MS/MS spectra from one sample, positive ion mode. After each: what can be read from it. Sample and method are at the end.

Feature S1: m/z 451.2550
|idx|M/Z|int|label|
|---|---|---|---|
|1|185.1647|100|C10H21N2O+|
|2|263.1388|46|C14H19N2O3+|
|3|213.1595|30|C11H21N2O2+|
|4|239.1024|25|C11H15N2O4+|
|5|120.0806|15|C8H10N+|
|6|182.0811|14|C9H12NO3+|
|7|193.0970|10|C10H13N2O2+|
|8|233.1647|8|C14H21N2O+|
|9|186.1681|7||
|10|270.1809|5|C13H24N3O3+|
Annotation?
C22H35N4O6+; most likely C22H34N4O6 as [M+H]+. No structure assigned. Likely class: Polypeptides. RT = 2.2 min.
Chance of each structure for C22H34N4O6 [M+H]+: CCC(C)C(N)C(=O)NC(C(=O)NCC(=O)NC(Cc1ccc(O)cc1)C(=O)O)C(C)C (in silico) (5%); CC(C)CC(N)C(=O)NC(C(=O)NCC(=O)NC(Cc1ccc(O)cc1)C(=O)O)C(C)C (in silico) (5%); other (90%)

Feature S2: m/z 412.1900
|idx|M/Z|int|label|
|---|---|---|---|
|1|166.0862|100|C9H12NO2+|
|2|229.1545|78|C11H21N2O3+|
|3|247.1109|19||
|4|313.1213|18|C14H21N2O4S+|
|5|230.0843|14|C10H16NO3S+|
|6|348.1915|11|C18H26N3O4+|
|7|249.1231|9|C13H17N2O3+|
|8|219.1160|5||
|9|155.1178|5|C8H15N2O+|
|10|167.0894|4||
Identity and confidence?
C19H30N3O5S+; most likely C19H29N3O5S as [M+H]+. No structure assigned. Likely class: Polypeptides. RT = 2.3 min.
Chance of each structure for C19H29N3O5S [M+H]+: CC(C)C(N)C(=O)NC(CCS(C)=O)C(=O)NC(Cc1ccccc1)C(=O)O (in silico) (10%); other (90%)

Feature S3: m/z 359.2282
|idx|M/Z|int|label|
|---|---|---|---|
|1|228.1342|100|C10H18N3O3+|
|2|231.1702|77|C11H23N2O3+|
|3|183.1127|75|C9H15N2O2+|
|4|132.1018|27|C6H14NO2+|
|5|129.1021|26|C6H13N2O+|
|6|129.0658|24|C5H9N2O2+|
|7|157.0972|21|C7H13N2O2+|
|8|215.1390|16|C10H19N2O3+|
|9|143.1178|15|C7H15N2O+|
|10|200.1392|13|C9H18N3O2+|
Which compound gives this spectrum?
C16H31N4O5+; most likely C16H30N4O5 as [M+H]+. No structure assigned. RT = 2.0 min

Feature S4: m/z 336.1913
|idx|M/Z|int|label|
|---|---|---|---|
|1|143.1178|100|C7H15N2O+|
|2|171.1126|39|C8H15N2O2+|
|3|166.0862|33|C9H12NO2+|
|4|120.0807|17|C8H10N+|
|5|237.1232|16|C12H17N2O3+|
What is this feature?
C17H26N3O4+; most likely C17H25N3O4 as [M+H]+. No structure assigned. RT = 2.3 min.
Chance of each structure for C17H25N3O4 [M+H]+: Gly-Leu-Phe, CC(C)CC(NC(=O)CN)C(=O)NC(Cc1ccccc1)C(=O)O (18%); Leu-Gly-Phe, CC(C)CC(N)C(=O)NCC(=O)NC(Cc1ccccc1)C(=O)O (5%); Val-Ala-Phe, CC(NC(=O)C(N)C(C)C)C(=O)NC(Cc1ccccc1)C(=O)O (4%); other (73%)

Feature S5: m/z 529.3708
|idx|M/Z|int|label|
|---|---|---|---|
|1|529.3710|100|C25H49N6O6+ precursor|
|2|345.2493|30|C16H33N4O4+|
|3|227.1388|28|C11H19N2O3+|
|4|303.2387|27|C14H31N4O3+|
|5|369.2493|16|C18H33N4O4+|
|6|185.1283|15|C9H17N2O2+|
|7|265.1544|14|C14H21N2O3+|
|8|411.2598|13|C20H35N4O5+|
|9|287.2438|12|C14H31N4O2+|
|10|385.2442|11|C18H33N4O5+|
Best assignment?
C25H49N6O6+; most likely C25H48N6O6 as [M+H]+. No structure assigned. RT = 2.0 min.
Chance of each structure for C25H48N6O6 [M+H]+: CC(=O)NCCCCCNC(=O)CCC(=O)NCCCCCNC(=O)CCC(=O)N(O)CCCCCN (in silico) (5%); CC(=O)NCCCCCNC(=O)CCC(=O)N(O)CCCCCNC(=O)CCC(=O)NCCCCCN (in silico) (4%); CC(=O)NCCCCCNC(=O)CCC(=O)NCCCCCNC(=O)CCC(=O)NCCCCCNO (3%); other (88%)

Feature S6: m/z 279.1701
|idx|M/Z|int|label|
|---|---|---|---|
|1|166.0861|100|C9H12NO2+|
|2|120.0807|29|C8H10N+|
|3|262.1435|24|C15H20NO3+|
|4|279.1700|15|C15H23N2O3+ precursor|
|5|216.1382|13|C14H18NO+|
|6|162.0912|7|C10H12NO+|
|7|208.0966|5|C11H14NO3+|
|8|167.0893|4||
Best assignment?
Composition C15H23N2O3+; not identified further. Likely class: Carboxylic acids and derivatives. RT = 2.3 min

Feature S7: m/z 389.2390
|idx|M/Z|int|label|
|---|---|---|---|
|1|219.1338|100|C9H19N2O4+|
|2|143.1178|65|C7H15N2O+|
|3|173.1284|50|C8H17N2O2+|
|4|201.1232|33|C9H17N2O3+|
|5|171.1127|32|C8H15N2O2+|
|6|132.1018|25|C6H14NO2+|
|7|258.1447|13|C11H20N3O4+|
|8|189.1232|7|C8H17N2O3+|
|9|187.1076|6|C8H15N2O3+|
|10|220.1373|5||
What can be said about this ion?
C17H33N4O6+; most likely C17H32N4O6 as [M+H]+. No structure assigned. Likely class: Polypeptides. RT = 2.2 min

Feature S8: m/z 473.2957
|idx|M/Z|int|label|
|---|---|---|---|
|1|261.1444|100|C11H21N2O5+|
|2|213.1596|79|C11H21N2O2+|
|3|185.1647|63|C10H21N2O+|
|4|286.1396|33|C12H20N3O5+|
|5|148.0603|27|C5H10NO4+|
|6|143.1178|19|C7H15N2O+|
|7|129.1022|18|C6H13N2O+|
|8|171.1127|18|C8H15N2O2+|
|9|201.1232|17|C9H17N2O3+|
|10|229.1182|13|C10H17N2O4+|
What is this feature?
C22H41N4O7+; most likely C22H40N4O7 as [M+H]+. No structure assigned. RT = 2.4 min

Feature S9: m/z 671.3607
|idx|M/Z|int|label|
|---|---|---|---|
|1|231.0974|100|C9H15N2O5+|
|2|185.1647|56|C10H21N2O+|
|3|213.1595|53|C11H21N2O2+|
|4|346.1242|19||
|5|313.1866|10||
|6|441.2703|9||
|7|213.0868|8|C9H13N2O4+|
|8|245.1130|7|C10H17N2O5+|
|9|185.0919|6|C8H13N2O3+|
|10|342.2021|5|C16H28N3O5+|
Best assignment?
C30H51N6O11+; most likely C30H50N6O11 as [M+H]+. No structure assigned. RT = 2.5 min

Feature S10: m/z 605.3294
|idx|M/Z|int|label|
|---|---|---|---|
|1|129.1021|100|C6H13N2O+|
|2|263.1388|60|C14H19N2O3+|
|3|226.1185|20|C10H16N3O3+|
|4|244.1290|17|C10H18N3O4+|
|5|391.2337|10||
|6|605.3289|9|C29H45N6O8+ precursor|
|7|325.1866|8||
|8|226.1548|5|C11H20N3O2+|
|9|343.1971|4|C15H27N4O5+|
|10|264.1427|4||
Best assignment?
C29H45N6O8+; most likely C29H44N6O8 as [M+H]+. No structure assigned. Likely class: Carboxylic acids and derivatives. RT = 2.0 min

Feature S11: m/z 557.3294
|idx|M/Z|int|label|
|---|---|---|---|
|1|217.1182|100|C9H17N2O4+|
|2|228.1341|89|C10H18N3O3+|
|3|200.1391|69|C9H18N3O2+|
|4|341.2181|25||
|5|213.1596|12|C11H21N2O2+|
|6|185.1647|12|C10H21N2O+|
|7|215.1389|10|C10H19N2O3+|
|8|116.0705|9|C5H10NO2+|
|9|330.2021|8|C15H28N3O5+|
|10|244.1289|7|C10H18N3O4+|
What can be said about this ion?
C25H45N6O8+; most likely C25H44N6O8 as [M+H]+. No structure assigned. Likely class: Polypeptides. RT = 2.6 min

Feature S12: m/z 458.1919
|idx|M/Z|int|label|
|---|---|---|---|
|1|249.1233|100|C13H17N2O3+|
|2|120.0807|77|C8H10N+|
|3|277.1182|28|C14H17N2O4+|
|4|293.1130|21|C14H17N2O5+|
|5|186.0912|19|C12H12NO+|
|6|229.1546|15|C11H21N2O3+|
|7|182.0811|12|C9H12NO3+|
|8|136.0757|10|C8H10NO+|
|9|213.1596|9|C11H21N2O2+|
|10|250.1268|8||
What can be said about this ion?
C23H28N3O7+; most likely C23H27N3O7 as [M+H]+. No structure assigned. RT = 2.4 min.
Chance of each structure for C23H27N3O7 [M+H]+: Phe-Glu-Tyr, NC(Cc1ccccc1)C(=O)NC(CCC(=O)O)C(=O)NC(Cc1ccc(O)cc1)C(=O)O (44%); Glu-Phe-Tyr, NC(CCC(=O)O)C(=O)NC(Cc1ccccc1)C(=O)NC(Cc1ccc(O)cc1)C(=O)O (3%); other (53%)

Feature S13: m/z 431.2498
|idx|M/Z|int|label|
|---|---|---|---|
|1|243.1338|100|C11H19N2O4+|
|2|171.1127|69|C8H15N2O2+|
|3|201.0868|66|C8H13N2O4+|
|4|199.1440|40|C10H19N2O2+|
|5|143.1178|36|C7H15N2O+|
|6|229.1182|36|C10H17N2O4+|
|7|201.1232|36|C9H17N2O3+|
|8|171.1491|30|C9H19N2O+|
|9|213.1596|30|C11H21N2O2+|
|10|136.0756|27|C8H10NO+|
Identity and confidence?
C19H35N4O7+; most likely C19H34N4O7 as [M+H]+. No structure assigned. RT = 2.0 min

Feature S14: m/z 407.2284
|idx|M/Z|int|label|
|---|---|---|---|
|1|177.1021|100|C10H13N2O+|
|2|203.1389|80|C9H19N2O3+|
|3|199.1803|77|C11H23N2O+|
|4|205.0970|76|C11H13N2O2+|
|5|120.0807|62|C8H10N+|
|6|237.1232|19|C12H17N2O3+|
|7|171.1127|12|C8H15N2O2+|
|8|227.1752|11|C12H23N2O2+|
|9|129.1021|9|C6H13N2O+|
|10|273.1595|9|C16H21N2O2+|
What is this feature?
C20H31N4O5+; most likely C20H30N4O5 as [M+H]+. No structure assigned. Likely class: Polypeptides. RT = 2.5 min

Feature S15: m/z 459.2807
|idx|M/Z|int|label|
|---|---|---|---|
|1|185.1647|100|C10H21N2O+|
|2|213.1595|79|C11H21N2O2+|
|3|247.1286|66|C10H19N2O5+|
|4|249.1595|63|C14H21N2O2+|
|5|229.1182|59|C10H17N2O4+|
|6|136.0756|59|C8H10NO+|
|7|199.1803|36|C11H23N2O+|
|8|227.1752|35|C12H23N2O2+|
|9|215.1389|33|C10H19N2O3+|
|10|231.1701|29|C11H23N2O3+|
What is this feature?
C21H39N4O7+; most likely C21H38N4O7 as [M+H]+. No structure assigned. RT = 2.5 min

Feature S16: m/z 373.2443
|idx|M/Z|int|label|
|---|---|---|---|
|1|231.1703|100|C11H23N2O3+|
|2|143.0815|66|C6H11N2O2+|
|3|129.1022|62|C6H13N2O+|
|4|197.1283|62|C10H17N2O2+|
|5|242.1498|37|C11H20N3O3+|
|6|115.0866|27|C5H11N2O+|
|7|260.1967|15|C12H26N3O3+|
|8|171.1127|11|C8H15N2O2+|
|9|242.1860|11|C12H24N3O2+|
|10|132.1018|9|C6H14NO2+|
Annotation?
C17H33N4O5+; most likely C17H32N4O5 as [M+H]+. No structure assigned. RT = 2.0 min

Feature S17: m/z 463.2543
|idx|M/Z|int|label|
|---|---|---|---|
|1|229.1546|100|C11H21N2O3+|
|2|129.1021|14|C6H13N2O+|
|3|279.1337|11|C14H19N2O4+|
|4|207.1127|7|C11H15N2O2+|
|5|203.1024|6|C8H15N2O4+|
|6|230.1581|5||
|7|136.0756|4|C8H10NO+|
|8|294.1809|4||
Best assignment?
C23H35N4O6+; most likely C23H34N4O6 as [M+H]+. No structure assigned. Likely class: Polypeptides. RT = 2.4 min

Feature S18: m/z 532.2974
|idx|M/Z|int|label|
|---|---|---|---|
|1|171.1127|100|C8H15N2O2+|
|2|143.1178|84|C7H15N2O+|
|3|300.1552|73|C13H22N3O5+|
|4|272.1605|59|C12H22N3O4+|
|5|215.1390|27|C10H19N2O3+|
|6|245.1131|25|C10H17N2O5+|
|7|261.1444|20|C11H21N2O5+|
|8|120.0655|19|C4H10NO3+|
|9|243.1339|17|C11H19N2O4+|
|10|201.1232|17|C9H17N2O3+|
Annotation?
C23H42N5O9+; most likely C23H41N5O9 as [M+H]+. No structure assigned. RT = 2.3 min

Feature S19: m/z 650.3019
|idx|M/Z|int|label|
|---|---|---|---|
|1|245.1131|100|C10H17N2O5+|
|2|136.0756|19|C8H10NO+|
|3|243.1338|13|C11H19N2O4+|
|4|215.1390|11|C10H19N2O3+|
|5|302.1344|8|C12H20N3O6+|
|6|408.1758|8|C19H26N3O7+|
|7|288.1187|7|C11H18N3O6+|
|8|173.0920|6|C7H13N2O3+|
|9|246.1165|5||
|10|120.0807|4|C8H10N+|
Annotation?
C30H44N5O11+; most likely C30H43N5O11 as [M+H]+. No structure assigned. RT = 2.3 min.
Chance of each structure for C30H43N5O11 [M+H]+: CCC(C)C(NC(=O)C(N)CCC(=O)O)C(=O)NC(Cc1ccc(O)cc1)C(=O)N1CCCC1C(=O)NC(CCC(=O)O)C(=O)O (in silico) (9%); CC(C)CC(NC(=O)C(N)CCC(=O)O)C(=O)NC(Cc1ccc(O)cc1)C(=O)N1CCCC1C(=O)NC(CCC(=O)O)C(=O)O (in silico) (4%); other (87%)

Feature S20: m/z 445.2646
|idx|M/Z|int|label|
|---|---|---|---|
|1|261.1443|100|C11H21N2O5+|
|2|185.1283|81|C9H17N2O2+|
|3|157.1335|52|C8H17N2O+|
|4|148.0603|30|C5H10NO4+|
|5|243.1338|15|C11H19N2O4+|
|6|298.2122|9|C15H28N3O3+|
|7|185.1647|9|C10H21N2O+|
|8|253.1908|9|C14H25N2O2+|
|9|213.1595|8|C11H21N2O2+|
|10|285.1442|7|C13H21N2O5+|
What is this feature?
C20H37N4O7+; most likely C20H36N4O7 as [M+H]+. No structure assigned. RT = 2.3 min

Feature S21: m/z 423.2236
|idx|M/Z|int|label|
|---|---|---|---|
|1|265.1181|100|C13H17N2O4+|
|2|136.0756|74|C8H10NO+|
|3|166.0862|38|C9H12NO2+|
|4|293.1130|33|C14H17N2O5+|
|5|243.1339|26|C11H19N2O4+|
|6|253.1181|22|C12H17N2O4+|
|7|207.1127|17|C11H15N2O2+|
|8|173.1284|15|C8H17N2O2+|
|9|159.1128|15|C7H15N2O2+|
|10|120.0807|14|C8H10N+|
Which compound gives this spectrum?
C20H31N4O6+; most likely C20H30N4O6 as [M+H]+. No structure assigned. RT = 2.4 min

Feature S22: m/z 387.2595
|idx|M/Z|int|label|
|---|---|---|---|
|1|185.1283|100|C9H17N2O2+|
|2|203.1389|94|C9H19N2O3+|
|3|157.1335|70|C8H17N2O+|
|4|171.1490|25|C9H19N2O+|
|5|231.1702|18|C11H23N2O3+|
|6|132.1018|17|C6H14NO2+|
|7|256.1653|12|C12H22N3O3+|
|8|129.1021|11|C6H13N2O+|
|9|230.1582|9||
|10|199.1439|9|C10H19N2O2+|
Which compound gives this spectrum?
C18H35N4O5+; most likely C18H34N4O5 as [M+H]+. No structure assigned. RT = 2.4 min

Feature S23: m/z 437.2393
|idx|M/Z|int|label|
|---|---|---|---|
|1|120.0807|100|C8H10N+|
|2|219.1338|93|C9H19N2O4+|
|3|191.1177|59|C11H15N2O+|
|4|219.1127|50|C12H15N2O2+|
|5|201.1232|44|C9H17N2O3+|
|6|132.1018|27|C6H14NO2+|
|7|173.1284|27|C8H17N2O2+|
|8|235.1075|21|C12H15N2O3+|
|9|272.1602|20|C12H22N3O4+|
|10|306.1445|19|C15H20N3O4+|
What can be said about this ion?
C21H33N4O6+; most likely C21H32N4O6 as [M+H]+. No structure assigned. Likely class: Polypeptides. RT = 2.6 min

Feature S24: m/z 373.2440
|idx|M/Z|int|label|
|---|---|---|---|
|1|157.1334|100|C8H17N2O+|
|2|215.1388|42|C10H19N2O3+|
|3|243.1337|41|C11H19N2O4+|
|4|185.1283|29|C9H17N2O2+|
|5|189.1231|27|C8H17N2O3+|
|6|132.1017|12|C6H14NO2+|
|7|143.1178|11|C7H15N2O+|
|8|242.1496|10|C11H20N3O3+|
|9|197.1282|10|C10H17N2O2+|
|10|312.1914|7|C15H26N3O4+|
What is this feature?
C17H33N4O5+; most likely C17H32N4O5 as [M+H]+. No structure assigned. Likely class: Polypeptides. RT = 2.6 min

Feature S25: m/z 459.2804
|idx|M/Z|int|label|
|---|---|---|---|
|1|213.1597|100|C11H21N2O2+|
|2|247.1288|86|C10H19N2O5+|
|3|261.1444|83|C11H21N2O5+|
|4|185.1648|66|C10H21N2O+|
|5|199.1440|58|C10H19N2O2+|
|6|148.0603|51|C5H10NO4+|
|7|171.1491|46|C9H19N2O+|
|8|129.1021|25|C6H13N2O+|
|9|229.1546|14|C11H21N2O3+|
|10|215.1390|12|C10H19N2O3+|
What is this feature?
C21H39N4O7+; most likely C21H38N4O7 as [M+H]+. No structure assigned. RT = 2.0 min

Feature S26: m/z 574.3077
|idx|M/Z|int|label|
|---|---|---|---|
|1|328.1865|100|C15H26N3O5+|
|2|201.1232|76|C9H17N2O3+|
|3|229.1182|62|C10H17N2O4+|
|4|185.1647|59|C10H21N2O+|
|5|213.1596|34|C11H21N2O2+|
|6|247.1286|16|C10H19N2O5+|
|7|413.2755|8||
|8|329.1901|8||
|9|148.0603|4|C5H10NO4+|
|10|202.1266|4||
Best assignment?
C25H44N5O10+; most likely C25H43N5O10 as [M+H]+. No structure assigned. Likely class: Carboxylic acids and derivatives. RT = 2.4 min

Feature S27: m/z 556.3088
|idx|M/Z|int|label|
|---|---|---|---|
|1|214.1185|100|C9H16N3O3+|
|2|229.1546|100|C11H21N2O3+|
|3|186.1236|45|C8H16N3O2+|
|4|343.1975|28|C15H27N4O5+|
|5|328.1613|24|C13H22N5O5+|
|6|326.1709|22|C15H24N3O5+|
|7|309.1443|20|C15H21N2O5+|
|8|325.1869|14||
|9|197.0919|13|C9H13N2O3+|
|10|212.1028|11|C9H14N3O3+|
Identity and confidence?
C24H42N7O8+; most likely C24H41N7O8 as [M+H]+. No structure assigned. Likely class: Polypeptides. RT = 2.3 min

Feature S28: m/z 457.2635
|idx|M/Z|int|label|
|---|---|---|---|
|1|215.1390|100|C10H19N2O3+|
|2|229.1546|59|C11H21N2O3+|
|3|136.0756|38|C8H10NO+|
|4|228.1342|23|C10H18N3O3+|
|5|201.1232|15|C9H17N2O3+|
|6|249.1595|15|C14H21N2O2+|
|7|181.0970|12|C9H13N2O2+|
|8|230.1582|11||
|9|257.1494|9|C12H21N2O4+|
|10|120.0807|8|C8H10N+|
Best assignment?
C21H37N4O7+; most likely C21H36N4O7 as [M+H]+. No structure assigned. RT = 2.5 min

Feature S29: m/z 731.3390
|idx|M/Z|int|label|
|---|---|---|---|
|1|226.1185|100|C10H16N3O3+|
|2|341.1818|46||
|3|187.0712|10|C7H11N2O4+|
|4|616.2723|9||
|5|324.1553|8|C15H22N3O5+|
|6|115.0866|7|C5H11N2O+|
|7|198.1236|6|C9H16N3O2+|
|8|262.1185|6|C13H16N3O3+|
|9|177.1022|6|C10H13N2O+|
|10|227.1221|5||
Which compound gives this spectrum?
Level 4: C29H55N4O15S+. RT = 2.3 min

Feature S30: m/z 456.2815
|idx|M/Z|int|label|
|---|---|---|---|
|1|229.1546|100|C11H21N2O3+|
|2|228.1342|14|C10H18N3O3+|
|3|439.1011|11||
|4|231.0973|10|C9H15N2O5+|
|5|211.1076|10|C10H15N2O3+|
|6|117.1021|9|C5H13N2O+|
|7|230.1581|6||
|8|359.1348|6||
|9|199.1803|6|C11H23N2O+|
|10|129.1021|4||
Which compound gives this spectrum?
C21H38N5O6+; most likely C21H37N5O6 as [M+H]+. No structure assigned. RT = 2.0 min

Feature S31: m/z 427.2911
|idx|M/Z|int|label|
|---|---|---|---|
|1|215.1389|100|C10H19N2O3+|
|2|120.0807|13|C8H10N+|
|3|185.1647|12|C10H21N2O+|
|4|267.1490|9||
|5|216.1425|5||
What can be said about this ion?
C21H39N4O5+; most likely C21H38N4O5 as [M+H]+. No structure assigned. Likely class: Polypeptides. RT = 2.4 min.
Chance of each structure for C21H38N4O5 [M+H]+: CC(C)CC(NC(=O)C(N)C(C)C)C(=O)N1CCCC1C(=O)NC(C(=O)O)C(C)C (30%); CCC(C)C(NC(=O)C(N)C(C)C)C(=O)N1CCCC1C(=O)NC(C(=O)O)C(C)C (in silico) (6%); CC(C)CC(N)C(=O)NC(C(=O)N1CCCC1C(=O)NC(C(=O)O)C(C)C)C(C)C (in silico) (3%); CCC(C)C(N)C(=O)NC(C(=O)N1CCCC1C(=O)NC(C(=O)O)C(C)C)C(C)C (in silico) (3%); other (58%)

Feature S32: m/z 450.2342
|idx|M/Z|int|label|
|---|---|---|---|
|1|257.1606|100|C11H21N4O3+|
|2|120.0807|84|C8H10N+|
|3|228.1341|79|C10H18N3O3+|
|4|302.1133|77|C15H16N3O4+|
|5|215.1389|74|C10H19N2O3+|
|6|129.1021|65|C6H13N2O+|
|7|166.0862|58|C9H12NO2+|
|8|186.0872|52|C7H12N3O3+|
|9|263.1388|49|C14H19N2O3+|
|10|211.1076|44|C10H15N2O3+|
Best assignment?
C21H32N5O6+; most likely C21H31N5O6 as [M+H]+. No structure assigned. Likely class: Polypeptides. RT = 2.3 min.
Chance of each structure for C21H31N5O6 [M+H]+: CC(C)CC(N)C(=O)NC(CC(N)=O)C(=O)NCC(=O)NC(Cc1ccccc1)C(=O)O (in silico) (19%); CCC(C)C(N)C(=O)NC(CC(N)=O)C(=O)NCC(=O)NC(Cc1ccccc1)C(=O)O (in silico) (4%); other (77%)

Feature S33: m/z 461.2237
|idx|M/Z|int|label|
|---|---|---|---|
|1|187.1075|100|C8H15N2O3+|
|2|247.1286|49|C10H19N2O5+|
|3|201.1231|38|C9H17N2O3+|
|4|215.1025|32|C9H15N2O4+|
|5|261.1443|17|C11H21N2O5+|
|6|229.1181|16|C10H17N2O4+|
|7|173.1283|13|C8H17N2O2+|
|8|132.1018|12|C6H14NO2+|
|9|330.1293|10|C13H20N3O7+|
|10|243.1338|9|C11H19N2O4+|
Annotation?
C19H33N4O9+; most likely C19H32N4O9 as [M+H]+. No structure assigned. Likely class: Polypeptides. RT = 2.3 min

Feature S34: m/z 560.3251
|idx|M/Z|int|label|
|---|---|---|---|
|1|201.1232|100|C9H17N2O3+|
|2|229.1546|94|C11H21N2O3+|
|3|243.1338|73|C11H19N2O4+|
|4|173.1284|43|C8H17N2O2+|
|5|296.1967|37|C15H26N3O3+|
|6|317.2181|37|C14H29N4O4+|
|7|213.1596|36|C11H21N2O2+|
|8|185.1647|31|C10H21N2O+|
|9|314.2071|23|C15H28N3O4+|
|10|199.1076|19|C9H15N2O3+|
Which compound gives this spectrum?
C25H46N5O9+; most likely C25H45N5O9 as [M+H]+. No structure assigned. RT = 2.1 min

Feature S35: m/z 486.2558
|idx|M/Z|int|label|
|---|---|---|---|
|1|286.1759|100|C13H24N3O4+|
|2|229.1546|91|C11H21N2O3+|
|3|155.0814|69|C7H11N2O2+|
|4|127.0865|29|C6H11N2O+|
|5|425.2028|16|C19H29N4O7+|
|6|373.2557|15||
|7|173.0920|12|C7H13N2O3+|
|8|201.0867|10|C8H13N2O4+|
|9|268.1654|8|C13H22N3O3+|
|10|287.1795|8||
Best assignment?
C21H36N5O8+; most likely C21H35N5O8 as [M+H]+. No structure assigned. Likely class: Polypeptides. RT = 1.9 min

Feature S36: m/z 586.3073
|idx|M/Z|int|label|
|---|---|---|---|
|1|344.1814|100|C15H26N3O6+|
|2|211.1439|86|C11H19N2O2+|
|3|183.1490|64|C10H19N2O+|
|4|247.1286|17|C10H19N2O5+|
|5|215.1389|16|C10H19N2O3+|
|6|322.1758|9|C16H24N3O4+|
|7|243.1337|8|C11H19N2O4+|
|8|229.1546|8|C11H21N2O3+|
|9|345.1848|8||
|10|340.1863|5|C16H26N3O5+|
Annotation?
C26H44N5O10+; most likely C26H43N5O10 as [M+H]+. No structure assigned. Likely class: Polypeptides. RT = 2.6 min

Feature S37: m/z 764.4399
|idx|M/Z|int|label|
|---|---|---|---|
|1|561.3604|100|C25H49N6O8+|
|2|243.1338|76|C11H19N2O4+|
|3|201.1231|47|C9H17N2O3+|
|4|319.2337|47|C14H31N4O4+|
|5|764.4398|19|C33H62N7O13+ precursor|
|6|562.3636|16||
|7|443.2497|14||
|8|401.2393|9||
|9|361.2444|7|C16H33N4O5+|
|10|522.3129|7|C22H44N5O9+|
Which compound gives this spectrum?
C33H62N7O13+; most likely C33H61N7O13 as [M+H]+. No structure assigned. RT = 2.0 min

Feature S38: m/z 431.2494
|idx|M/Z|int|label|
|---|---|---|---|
|1|187.0712|100|C7H11N2O4+|
|2|245.1858|84|C12H25N2O3+|
|3|159.0763|35|C6H11N2O3+|
|4|215.1389|33|C10H19N2O3+|
|5|300.1552|20|C13H22N3O5+|
|6|201.1232|20|C9H17N2O3+|
|7|189.1232|19|C8H17N2O3+|
|8|141.0657|19|C6H9N2O2+|
|9|132.1018|17|C6H14NO2+|
|10|197.1282|13|C10H17N2O2+|
Best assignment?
C19H35N4O7+; most likely C19H34N4O7 as [M+H]+. No structure assigned. RT = 2.6 min

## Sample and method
Organism or sample type: Streptomyces sp.
Acquired on: Q Exactive
Study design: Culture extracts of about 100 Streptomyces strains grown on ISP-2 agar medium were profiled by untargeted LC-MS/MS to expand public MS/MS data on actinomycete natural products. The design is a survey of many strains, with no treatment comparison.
Sample metadata: extract: methanol; material: culture extract; method: C18 reversed phase, positive mode DDA, Q Exactive; time: 14 days; medium: ISP-2 agar
Project: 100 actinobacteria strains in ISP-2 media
